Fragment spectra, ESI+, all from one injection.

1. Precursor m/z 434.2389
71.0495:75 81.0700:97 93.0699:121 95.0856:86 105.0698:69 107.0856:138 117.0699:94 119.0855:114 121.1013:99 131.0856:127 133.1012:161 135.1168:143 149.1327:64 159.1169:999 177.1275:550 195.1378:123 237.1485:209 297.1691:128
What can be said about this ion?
Assigned ions: 297.1691 C16H25O5+, 237.1485 C14H21O3+, 177.1275 C12H17O+, 159.1169 C12H15+, 135.1168 C10H15+, 107.0856 C8H11+. Likely formula C20H32O9 ([M+NH4]+, ion C20H36NO9+). Likely class: Carboxylic acids and derivatives. Retention time: 301 s.

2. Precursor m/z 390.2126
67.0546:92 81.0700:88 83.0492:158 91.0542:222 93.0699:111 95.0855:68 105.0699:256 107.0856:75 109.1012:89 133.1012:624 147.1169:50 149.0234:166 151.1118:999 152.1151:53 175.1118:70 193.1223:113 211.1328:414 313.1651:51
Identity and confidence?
Fragment formulas: 211.1328 C12H19O3+, 151.1118 C10H15O+. Likely formula C18H28O8 ([M+NH4]+, ion C18H32NO8+). Likely class: Carboxylic acids and derivatives. Retention time: 302 s.

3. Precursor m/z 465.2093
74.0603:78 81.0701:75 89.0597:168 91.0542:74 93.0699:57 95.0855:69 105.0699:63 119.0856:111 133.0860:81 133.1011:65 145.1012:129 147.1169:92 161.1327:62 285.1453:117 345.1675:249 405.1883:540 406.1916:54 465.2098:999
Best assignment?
Likely formula C22H34O9 ([M+Na]+, ion C22H34NaO9+). Retention time: 297 s.

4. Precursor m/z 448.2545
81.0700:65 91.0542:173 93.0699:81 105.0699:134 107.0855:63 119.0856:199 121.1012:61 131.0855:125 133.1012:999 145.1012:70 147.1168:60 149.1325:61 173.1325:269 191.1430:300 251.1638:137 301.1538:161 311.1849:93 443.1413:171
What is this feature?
Likely formula C21H34O9 ([M+NH4]+, ion C21H38NO9+). Retention time: 298 s.

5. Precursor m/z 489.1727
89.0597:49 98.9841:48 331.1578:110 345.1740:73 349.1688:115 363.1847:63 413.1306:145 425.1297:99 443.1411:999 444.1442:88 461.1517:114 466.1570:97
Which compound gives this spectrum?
Unassigned. Retention time: 299 s.

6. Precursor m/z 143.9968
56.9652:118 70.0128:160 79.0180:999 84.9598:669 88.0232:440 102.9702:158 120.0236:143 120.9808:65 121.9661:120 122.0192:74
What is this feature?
No annotation. Retention time: 299 s.

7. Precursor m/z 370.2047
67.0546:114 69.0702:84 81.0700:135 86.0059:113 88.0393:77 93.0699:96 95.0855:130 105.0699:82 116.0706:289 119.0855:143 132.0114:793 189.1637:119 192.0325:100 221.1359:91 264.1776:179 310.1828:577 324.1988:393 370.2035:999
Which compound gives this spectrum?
Likely formula C19H31NO4S ([M+H]+, ion C19H32NO4S+). Likely class: Carboxylic acids and derivatives. Retention time: 302 s.

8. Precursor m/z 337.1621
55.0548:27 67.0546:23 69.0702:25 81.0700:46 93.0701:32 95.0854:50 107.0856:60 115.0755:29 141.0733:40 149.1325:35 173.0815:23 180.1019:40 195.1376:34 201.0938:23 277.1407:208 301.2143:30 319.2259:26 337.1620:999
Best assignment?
Likely formula C16H26O6 ([M+Na]+, ion C16H26NaO6+). Retention time: 300 s.

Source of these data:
Species: Homo sapiens
Acquired on: Q Exactive
Study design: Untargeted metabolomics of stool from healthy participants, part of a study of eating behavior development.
Material: stool
Extract: ethanol-water (9:1)
Method: C18 RP-UHPLC, Q Exactive, positive mode
Clinical group: healthy
Dataset: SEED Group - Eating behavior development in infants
